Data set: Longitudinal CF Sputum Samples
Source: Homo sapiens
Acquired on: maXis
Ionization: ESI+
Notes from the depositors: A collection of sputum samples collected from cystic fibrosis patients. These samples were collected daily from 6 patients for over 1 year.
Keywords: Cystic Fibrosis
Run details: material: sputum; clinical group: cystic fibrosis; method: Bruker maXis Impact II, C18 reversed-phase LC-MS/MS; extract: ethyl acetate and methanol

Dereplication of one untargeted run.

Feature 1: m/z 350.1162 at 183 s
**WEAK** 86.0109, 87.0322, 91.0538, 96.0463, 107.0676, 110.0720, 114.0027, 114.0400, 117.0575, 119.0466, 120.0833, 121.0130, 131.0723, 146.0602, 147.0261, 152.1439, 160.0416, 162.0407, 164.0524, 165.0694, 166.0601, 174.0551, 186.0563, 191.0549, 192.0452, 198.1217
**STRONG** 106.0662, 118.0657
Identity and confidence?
C16H19N3O4S, [M+H]+: Ampicillin or an isomer (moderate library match). CC1(C)SC2C(N=C(O)C(N)c3ccccc3)C(=O)N2C1C(=O)O. Belongs to Lactams.
Peak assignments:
- 174.0551 = C10H8NO2+ (loss of C6H12N2O2S)
- 164.0524 = C9H10NS+ (loss of C7H10N2O4)
- 147.0261 = C9H7S+
- 146.0602 = C9H8NO+
- 119.0466 = C3H7N2O3+
- 118.0657 = C8H8N+
- 114.0027 = C4H4NOS+
- 106.0662 = C7H8N+
- 96.0463 = C5H6NO+
- 91.0538 = C7H7+

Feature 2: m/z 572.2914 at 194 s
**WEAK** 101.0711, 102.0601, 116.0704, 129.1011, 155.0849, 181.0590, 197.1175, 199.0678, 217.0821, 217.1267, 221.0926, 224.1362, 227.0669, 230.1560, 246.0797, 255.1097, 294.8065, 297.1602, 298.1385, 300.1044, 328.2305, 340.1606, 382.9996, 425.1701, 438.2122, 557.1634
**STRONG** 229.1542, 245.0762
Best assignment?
C25H42N5O10+; most likely C25H41N5O10 as [M+H]+. No structure assigned. Confidence 0.94.
Peak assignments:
- 328.2305 = C21H30NO2+
- 229.1542 = C11H21N2O3+
- 227.0669 = C9H11N2O5+
- 217.0821 = C8H13N2O5+
- 155.0849 = C12H11+
- 116.0704 = C5H10NO2+

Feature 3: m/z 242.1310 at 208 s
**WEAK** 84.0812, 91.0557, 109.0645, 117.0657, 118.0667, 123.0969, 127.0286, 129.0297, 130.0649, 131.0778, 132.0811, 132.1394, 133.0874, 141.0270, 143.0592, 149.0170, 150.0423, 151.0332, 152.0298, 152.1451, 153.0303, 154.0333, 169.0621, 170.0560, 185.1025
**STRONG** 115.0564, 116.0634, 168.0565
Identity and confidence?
[M+H]+ of C13H20ClNO: threo-Dihydrobupropion, CC(NC(C)(C)C)C(O)c1cccc(Cl)c1. Likely class: Benzene and substituted derivatives. Confidence 0.94.
Peak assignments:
- 168.0565 = C9H11ClN+ (loss of C4H10O)
- 132.0811 = C9H10N+ (loss of C4H11ClO)
- 115.0564 = C9H7+ (loss of C4H14ClNO)
- 91.0557 = C7H7+ benzyl/tropylium
Ranked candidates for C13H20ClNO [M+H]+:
- threo-Dihydrobupropion, CC(NC(C)(C)C)C(O)c1cccc(Cl)c1, p=0.94
- other, p=0.06

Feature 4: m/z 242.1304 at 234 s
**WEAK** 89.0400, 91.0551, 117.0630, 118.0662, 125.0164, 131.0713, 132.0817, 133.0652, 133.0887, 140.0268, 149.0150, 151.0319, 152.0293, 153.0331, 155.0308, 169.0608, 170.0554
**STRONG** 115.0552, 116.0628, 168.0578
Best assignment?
[M+H]+ of C13H20ClNO: threo-Dihydrobupropion, CC(NC(C)(C)C)C(O)c1cccc(Cl)c1. Confidence 0.96.
Peak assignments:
- 168.0578 = C9H11ClN+ (loss of C4H10O)
- 132.0817 = C9H10N+ (loss of C4H11ClO)
- 125.0164 = C7H6Cl+ chlorobenzyl
- 115.0552 = C9H7+ (loss of C4H14ClNO)
- 91.0551 = C7H7+ benzyl/tropylium
Ranked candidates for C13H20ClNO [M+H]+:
- threo-Dihydrobupropion, CC(NC(C)(C)C)C(O)c1cccc(Cl)c1, p=0.96
- other, p=0.04

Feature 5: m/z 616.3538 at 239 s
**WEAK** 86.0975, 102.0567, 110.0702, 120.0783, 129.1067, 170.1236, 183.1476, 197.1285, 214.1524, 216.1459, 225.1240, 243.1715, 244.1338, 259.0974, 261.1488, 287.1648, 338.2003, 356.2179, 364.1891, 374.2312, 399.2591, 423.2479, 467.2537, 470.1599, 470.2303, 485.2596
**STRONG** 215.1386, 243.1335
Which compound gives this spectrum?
C28H50N5O10+; most likely C28H49N5O10 as [M+H]+. No structure assigned. Confidence 0.93.
Peak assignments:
- 485.2596 = C22H37N4O8+ (loss of C6H13NO2)
- 364.1891 = C18H26N3O5+
- 287.1648 = C18H23O3+
- 261.1488 = C16H21O3+
- 244.1338 = C15H18NO2+
- 243.1715 = C12H23N2O3+
- 225.1240 = C11H17N2O3+
- 216.1459 = C8H18N5O2+
- 215.1386 = C10H19N2O3+
- 197.1285 = C10H17N2O2+
- 120.0783 = C3H10N3O2+
- 110.0702 = C5H8N3+
- 102.0567 = C4H8NO2+
- 86.0975 = C5H12N+

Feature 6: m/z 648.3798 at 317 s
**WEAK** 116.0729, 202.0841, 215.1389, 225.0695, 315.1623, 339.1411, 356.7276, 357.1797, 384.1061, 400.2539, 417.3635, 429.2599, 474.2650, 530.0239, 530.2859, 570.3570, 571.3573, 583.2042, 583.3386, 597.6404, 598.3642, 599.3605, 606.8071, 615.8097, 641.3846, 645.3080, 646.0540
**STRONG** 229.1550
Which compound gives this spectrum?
Not annotated.

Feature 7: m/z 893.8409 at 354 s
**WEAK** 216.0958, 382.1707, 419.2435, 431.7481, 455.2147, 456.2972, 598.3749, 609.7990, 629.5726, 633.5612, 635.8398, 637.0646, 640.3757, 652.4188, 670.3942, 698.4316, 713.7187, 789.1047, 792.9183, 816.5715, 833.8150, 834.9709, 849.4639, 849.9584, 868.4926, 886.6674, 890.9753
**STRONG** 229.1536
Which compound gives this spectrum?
Unknown.

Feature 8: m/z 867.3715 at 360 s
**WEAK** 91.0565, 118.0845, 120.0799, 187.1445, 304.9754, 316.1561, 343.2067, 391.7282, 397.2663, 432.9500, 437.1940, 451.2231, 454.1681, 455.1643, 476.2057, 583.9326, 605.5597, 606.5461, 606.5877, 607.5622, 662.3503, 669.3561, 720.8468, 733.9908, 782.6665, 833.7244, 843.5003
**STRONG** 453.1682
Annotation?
Unassigned.

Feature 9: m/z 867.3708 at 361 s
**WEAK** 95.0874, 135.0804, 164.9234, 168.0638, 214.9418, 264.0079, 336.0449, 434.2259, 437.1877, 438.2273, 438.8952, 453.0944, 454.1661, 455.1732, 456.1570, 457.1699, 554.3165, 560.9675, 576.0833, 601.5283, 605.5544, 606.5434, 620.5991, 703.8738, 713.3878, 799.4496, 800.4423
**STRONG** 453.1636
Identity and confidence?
Not annotated.

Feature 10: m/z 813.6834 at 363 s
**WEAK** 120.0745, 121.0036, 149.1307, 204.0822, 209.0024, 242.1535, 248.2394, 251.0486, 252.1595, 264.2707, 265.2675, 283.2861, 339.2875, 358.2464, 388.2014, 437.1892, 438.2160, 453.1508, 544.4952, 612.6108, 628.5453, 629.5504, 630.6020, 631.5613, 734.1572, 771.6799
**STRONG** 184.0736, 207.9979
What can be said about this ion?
[M+H]+ of SM 42:2;O2, C47H93N2O6P (rule-based lipid annotation). Sum composition; the individual chains are not resolved.
Peak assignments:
- 771.6799 = C45H92N2O5P+ (loss of C2H2O)
- 628.5453 = C37H75NO4P+ (loss of C10H19NO2)
- 612.6108 = C42H78NO+
- 339.2875 = C21H39O3+
- 265.2675 = C17H33N2+
- 264.2707 = C18H34N+
- 252.1595 = C14H22NO3+
- 248.2394 = C17H30N+
- 204.0822 = C15H10N+
- 149.1307 = C6H17N2O2+

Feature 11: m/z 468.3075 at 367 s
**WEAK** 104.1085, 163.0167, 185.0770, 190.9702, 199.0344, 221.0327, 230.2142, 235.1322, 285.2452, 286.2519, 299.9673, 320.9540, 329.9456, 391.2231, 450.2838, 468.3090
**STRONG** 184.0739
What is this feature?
Fragments are those of a lysophosphatidylcholine. Mass fits LPC 14:0, C22H46NO7P, as [M+H]+.
Peak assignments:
- 468.3090 = precursor
- 286.2519 = C20H32N+ (loss of C2H15O7P)
- 104.1085 = C5H14NO+

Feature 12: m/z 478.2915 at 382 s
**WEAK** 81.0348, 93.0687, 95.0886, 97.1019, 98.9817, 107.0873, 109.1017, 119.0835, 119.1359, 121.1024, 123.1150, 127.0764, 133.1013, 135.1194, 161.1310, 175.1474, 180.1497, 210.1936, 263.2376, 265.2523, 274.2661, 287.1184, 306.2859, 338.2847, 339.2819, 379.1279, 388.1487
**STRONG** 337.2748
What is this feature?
LPE 18:2, C23H44NO7P, [M+H]+; lysophosphatidylethanolamine by its class-specific fragments.
Peak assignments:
- 338.2847 = C17H41NO3P+ (loss of C6H4O4)
- 337.2748 = C21H37O3+ (loss of C2H8NO4P)
- 263.2376 = C18H31O+
- 175.1474 = C13H19+
- 133.1013 = C10H13+
- 121.1024 = C9H13+
- 109.1017 = C8H13+
- 107.0873 = C8H11+

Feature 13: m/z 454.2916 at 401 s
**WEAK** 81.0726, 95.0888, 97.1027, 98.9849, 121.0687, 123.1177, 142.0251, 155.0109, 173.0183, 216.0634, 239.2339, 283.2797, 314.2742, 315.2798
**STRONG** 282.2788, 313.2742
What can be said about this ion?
Level 3: LPE 16:0 | C21H44NO7P | [M+H]+.
Peak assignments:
- 313.2742 = C19H37O3+ (loss of C2H8NO4P)
- 282.2788 = C18H36NO+ (loss of C3H9O6P)
- 155.0109 = C3H8O5P+
- 123.1177 = C9H15+

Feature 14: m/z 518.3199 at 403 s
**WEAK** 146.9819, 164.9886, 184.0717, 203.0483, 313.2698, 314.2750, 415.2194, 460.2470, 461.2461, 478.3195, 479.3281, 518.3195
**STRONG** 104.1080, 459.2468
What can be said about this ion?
Level 3: C24H50NO7P | [M+Na]+ | LPC 16:0 or isomer. Class: lysophosphatidylcholine.
Peak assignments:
- 518.3195 = precursor
- 459.2468 = C21H41NaO7P+ (loss of C3H9N)
- 415.2194 = C19H37NaO6P+ (loss of C5H13NO)
- 146.9819 = C2H5NaO4P+
- 104.1080 = C5H14NO+

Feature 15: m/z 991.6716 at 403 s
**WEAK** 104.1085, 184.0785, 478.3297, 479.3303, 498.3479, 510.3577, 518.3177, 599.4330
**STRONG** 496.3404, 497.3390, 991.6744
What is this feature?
Ion formula C48H101N2O14P2+; adduct and structure open. Likely class: Glycerophospholipids. Confidence 0.98.
Peak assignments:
- 991.6744 = precursor
- 104.1085 = C5H14NO+

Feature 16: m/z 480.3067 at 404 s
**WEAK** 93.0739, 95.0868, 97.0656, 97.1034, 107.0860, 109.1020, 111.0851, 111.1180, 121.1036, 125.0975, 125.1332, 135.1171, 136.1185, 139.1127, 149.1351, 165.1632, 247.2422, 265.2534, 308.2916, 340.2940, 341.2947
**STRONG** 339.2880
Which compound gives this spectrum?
Level 3: LPE 18:1 | C23H46NO7P | [M+H]+.
Peak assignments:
- 339.2880 = C21H39O3+ (loss of C2H8NO4P)
- 265.2534 = C18H33O+
- 247.2422 = C18H31+
- 125.0975 = C8H13O+
- 111.1180 = C8H15+
- 109.1020 = C8H13+
- 107.0860 = C8H11+
- 95.0868 = C7H11+

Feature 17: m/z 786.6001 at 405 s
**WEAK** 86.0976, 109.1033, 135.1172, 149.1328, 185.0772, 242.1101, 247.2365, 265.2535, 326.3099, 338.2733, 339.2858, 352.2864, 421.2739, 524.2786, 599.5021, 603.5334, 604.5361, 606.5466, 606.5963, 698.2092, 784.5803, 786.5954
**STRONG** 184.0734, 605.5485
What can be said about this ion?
Lipid: PC 36:2 (C44H84NO8P, [M+H]+).
Peak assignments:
- 786.5954 = precursor
- 606.5466 = C38H72NO4+ (loss of C6H13O4P)
- 352.2864 = C21H38NO3+
- 265.2535 = C18H33O+

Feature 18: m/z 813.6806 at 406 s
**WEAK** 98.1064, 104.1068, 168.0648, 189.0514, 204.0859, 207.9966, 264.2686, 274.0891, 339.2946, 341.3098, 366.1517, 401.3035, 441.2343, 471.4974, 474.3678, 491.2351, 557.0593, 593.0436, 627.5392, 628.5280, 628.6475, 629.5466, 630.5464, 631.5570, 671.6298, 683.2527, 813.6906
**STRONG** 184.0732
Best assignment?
Fragments are those of a sphingomyelin. Mass fits SM 42:2;O2, C47H93N2O6P, as [M+H]+.
Peak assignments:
- 813.6906 = precursor
- 631.5570 = C36H76N2O4P+ (loss of C11H18O2)

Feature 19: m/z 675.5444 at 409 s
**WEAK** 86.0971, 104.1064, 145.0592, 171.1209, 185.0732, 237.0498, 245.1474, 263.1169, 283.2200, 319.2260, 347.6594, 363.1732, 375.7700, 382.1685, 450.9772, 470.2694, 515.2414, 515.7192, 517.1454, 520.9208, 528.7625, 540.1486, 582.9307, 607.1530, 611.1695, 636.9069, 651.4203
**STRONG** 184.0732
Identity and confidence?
[M+H]+ of SM 32:1;O2, C37H75N2O6P (rule-based lipid annotation).
Peak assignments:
- 104.1064 = C5H14NO+
- 86.0971 = C5H12N+

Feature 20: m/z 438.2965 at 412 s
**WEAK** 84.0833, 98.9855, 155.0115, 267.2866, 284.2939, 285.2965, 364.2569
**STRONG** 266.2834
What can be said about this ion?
C21H44NO6P, seen as [M+H]+: LPE O-16:1. Class: ether lysophosphatidylethanolamine.
Peak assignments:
- 284.2939 = C18H38NO+ (loss of C3H7O5P)
- 266.2834 = C18H36N+ (loss of C3H9O6P)
- 98.9855 = H4O4P+

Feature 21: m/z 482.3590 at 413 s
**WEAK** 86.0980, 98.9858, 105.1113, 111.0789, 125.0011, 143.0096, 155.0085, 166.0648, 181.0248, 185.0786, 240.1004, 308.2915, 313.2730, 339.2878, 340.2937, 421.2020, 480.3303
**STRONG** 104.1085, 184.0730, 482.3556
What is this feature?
[M+H]+ of C24H52NO6P. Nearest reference: LPC O-16:0; the fit is partial.
Peak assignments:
- 125.0011 = C2H6O4P+
- 104.1085 = C5H14NO+
- 98.9858 = H4O4P+
- 86.0980 = C5H12N+

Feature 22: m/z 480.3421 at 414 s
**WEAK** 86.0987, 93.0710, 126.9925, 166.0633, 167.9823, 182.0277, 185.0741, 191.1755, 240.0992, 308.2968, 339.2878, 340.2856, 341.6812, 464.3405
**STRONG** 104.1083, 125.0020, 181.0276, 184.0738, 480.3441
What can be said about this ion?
C24H51NO6P+; most likely C24H50NO6P as [M+H]+. No structure assigned. Confidence 0.97.
Peak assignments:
- 480.3441 = precursor
- 340.2856 = C20H38NO3+ (loss of C4H13O3P)
- 339.2878 = C21H39O3+ (loss of C3H12NO3P)
- 240.0992 = C8H19NO5P+
- 125.0020 = C2H6O4P+
- 104.1083 = C5H14NO+
